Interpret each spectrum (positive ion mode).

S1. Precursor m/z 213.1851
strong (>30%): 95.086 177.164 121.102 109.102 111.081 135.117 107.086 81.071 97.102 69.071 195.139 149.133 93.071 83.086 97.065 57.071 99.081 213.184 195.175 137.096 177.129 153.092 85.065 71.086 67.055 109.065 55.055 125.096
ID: Likely formula C13H24O2 ([M+H]+, ion C13H25O2+). Estimated probability 0.96. Retention 870 s.
Assigned peaks: 55.055: C4H7+ (loss of C9H18O2); 57.071: C4H9+ (loss of C9H16O2); 67.055: C5H7+ (loss of C8H18O2); 69.071: C5H9+ (loss of C8H16O2); 71.086: C5H11+ (loss of C8H14O2); 81.071: C6H9+ (loss of C7H16O2); 83.086: C6H11+ (loss of C7H14O2); 85.065: C5H9O+ (loss of C8H16O); 93.071: C7H9+ (loss of C6H16O2); 95.086: C7H11+ (loss of C6H14O2); 97.065: C6H9O+ (loss of C7H16O); 97.102: C7H13+ (loss of C6H12O2); 99.081: C6H11O+ (loss of C7H14O); 107.086: C8H11+ (loss of C5H14O2); 109.065: C7H9O+ (loss of C6H16O); 109.102: C8H13+ (loss of C5H12O2); 111.081: C7H11O+ (loss of C6H14O); 125.096: C8H13O+ (loss of C5H12O); 135.117: C10H15+ (loss of C3H10O2); 149.133: C11H17+ (loss of C2H8O2); 177.164: C13H21+ (loss of 2 H2O); 195.175: C13H23O+ (loss of H2O); 213.184: precursor

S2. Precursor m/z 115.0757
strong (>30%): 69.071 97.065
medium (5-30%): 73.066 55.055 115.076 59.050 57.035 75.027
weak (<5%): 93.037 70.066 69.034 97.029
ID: Ion formula C6H11O2+; adduct and structure open. Likely class: Lactones. Estimated probability 1.00. Retention 870 s.
Assigned peaks: 55.055: C4H7+ (loss of C2H4O2); 57.035: C3H5O+ (loss of C3H6O); 59.050: C3H7O+ (loss of C3H4O); 69.071: C5H9+ (loss of CH2O2); 73.066: C4H9O+ (loss of C2H2O); 97.065: C6H9O+ (loss of H2O); 115.076: precursor

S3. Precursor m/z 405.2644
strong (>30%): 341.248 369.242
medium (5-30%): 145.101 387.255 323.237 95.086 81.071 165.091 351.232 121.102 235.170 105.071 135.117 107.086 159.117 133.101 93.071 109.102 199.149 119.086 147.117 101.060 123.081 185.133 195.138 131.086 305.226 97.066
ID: Likely formula C24H36O5 ([M+H]+, ion C24H37O5+). Likely class: Steroids and steroid derivatives. Estimated probability 0.87. Retention 870 s.
Assigned peaks: 81.071: C6H9+; 93.071: C7H9+; 95.086: C7H11+; 97.066: C6H9O+; 101.060: C5H9O2+; 105.071: C8H9+; 107.086: C8H11+; 109.102: C8H13+; 119.086: C9H11+; 121.102: C9H13+; 123.081: C8H11O+; 131.086: C10H11+; 133.101: C10H13+; 135.117: C10H15+; 145.101: C11H13+; 147.117: C11H15+; 159.117: C12H15+; 165.091: C10H13O2+; 185.133: C14H17+; 195.138: C12H19O2+; 199.149: C15H19+; 235.170: C15H23O2+ (loss of C9H14O3); 341.248: C23H33O2+ (loss of CH2O2 + H2O); 351.232: C24H31O2+ (loss of 3 H2O); 369.242: C24H33O3+ (loss of 2 H2O); 387.255: C24H35O4+ (loss of H2O)
Structure candidates for C24H36O5 [M+H]+, most likely first: 6,7-diketolithocholic acid, CC(CCC(=O)O)C1CCC2C3C(=O)C(=O)C4CC(O)CCC4(C)C3CCC12C 5%; CC(CCC(=O)O)C1CCC2C3CCC4CC(O)C(=O)C(=O)C4(C)C3CCC12C 4%; 2beta,3beta-Dihydroxy-6-oxo-5alpha-chol-7-en-24-oic acid, CC(CCC(=O)O)C1CCC2C3=CC(=O)C4CC(O)C(O)CC4(C)C3CCC21C 4%; none of these 87%

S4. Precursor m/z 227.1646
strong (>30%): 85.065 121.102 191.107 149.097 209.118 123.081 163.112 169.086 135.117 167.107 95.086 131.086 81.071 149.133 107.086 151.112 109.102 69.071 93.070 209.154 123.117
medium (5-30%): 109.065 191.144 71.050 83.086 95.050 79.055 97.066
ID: Likely formula C13H22O3 ([M+H]+, ion C13H23O3+). Estimated probability 0.93. Retention 870 s.
Assigned peaks: 69.071: C5H9+ (loss of C8H14O3); 71.050: C4H7O+ (loss of C9H16O2); 79.055: C6H7+ (loss of C7H16O3); 81.071: C6H9+ (loss of C7H14O3); 83.086: C6H11+ (loss of C7H12O3); 85.065: C5H9O+ (loss of C8H14O2); 93.070: C7H9+ (loss of C6H14O3); 95.050: C6H7O+ (loss of C7H16O2); 95.086: C7H11+ (loss of C6H12O3); 97.066: C6H9O+ (loss of C7H14O2); 107.086: C8H11+ (loss of C5H12O3); 109.065: C7H9O+ (loss of C6H14O2); 109.102: C8H13+ (loss of C5H10O3); 121.102: C9H13+ (loss of C4H10O3); 123.081: C8H11O+ (loss of C5H12O2); 123.117: C9H15+ (loss of C4H8O3); 131.086: C10H11+ (loss of C3H12O3); 135.117: C10H15+ (loss of C3H8O3); 149.097: C10H13O+ (loss of C3H10O2); 149.133: C11H17+ (loss of C2H6O3); 151.112: C10H15O+ (loss of C3H8O2); 163.112: C11H15O+ (loss of C2H8O2); 167.107: C10H15O2+ (loss of C3H8O); 169.086: C9H13O3+ (loss of C4H10); 191.144: C13H19O+ (loss of 2 H2O); 209.154: C13H21O2+ (loss of H2O)

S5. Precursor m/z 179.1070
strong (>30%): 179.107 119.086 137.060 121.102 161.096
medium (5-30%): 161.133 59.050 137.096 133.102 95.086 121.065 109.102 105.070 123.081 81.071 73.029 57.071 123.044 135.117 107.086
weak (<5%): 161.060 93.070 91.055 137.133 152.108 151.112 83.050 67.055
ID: Ion formula C11H15O2+; adduct and structure open. Estimated probability 1.00. Retention 871 s.
Assigned peaks: 57.071: C4H9+ (loss of C7H6O2); 59.050: C3H7O+ (loss of C8H8O); 67.055: C5H7+ (loss of C6H8O2); 73.029: C3H5O2+ (loss of C8H10); 81.071: C6H9+ (loss of C5H6O2); 83.050: C5H7O+ (loss of C6H8O); 91.055: C7H7+ (loss of C4H8O2); 93.070: C7H9+ (loss of C4H6O2); 95.086: C7H11+ (loss of C4H4O2); 105.070: C8H9+ (loss of C3H6O2); 107.086: C8H11+ (loss of C3H4O2); 109.102: C8H13+ (loss of C3H2O2); 119.086: C9H11+ (loss of C2H4O2); 121.065: C8H9O+ (loss of C3H6O); 121.102: C9H13+ (loss of C2H2O2); 123.044: C7H7O2+ (loss of C4H8); 123.081: C8H11O+ (loss of C3H4O); 133.102: C10H13+ (loss of CH2O2); 135.117: C10H15+ (loss of CO2); 137.060: C8H9O2+ (loss of C3H6); 137.096: C9H13O+ (loss of C2H2O); 151.112: C10H15O+ (loss of CO); 161.096: C11H13O+ (loss of H2O); 179.107: precursor

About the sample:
Species: Mus musculus
MS platform: Q-Exactive
Study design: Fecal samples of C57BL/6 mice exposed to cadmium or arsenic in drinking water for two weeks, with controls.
Sample: time: 2 weeks exposure; method: nanoLC Q-Exactive positive DDA; material: feces; strain: C57BL/6; medium: drinking water
Project: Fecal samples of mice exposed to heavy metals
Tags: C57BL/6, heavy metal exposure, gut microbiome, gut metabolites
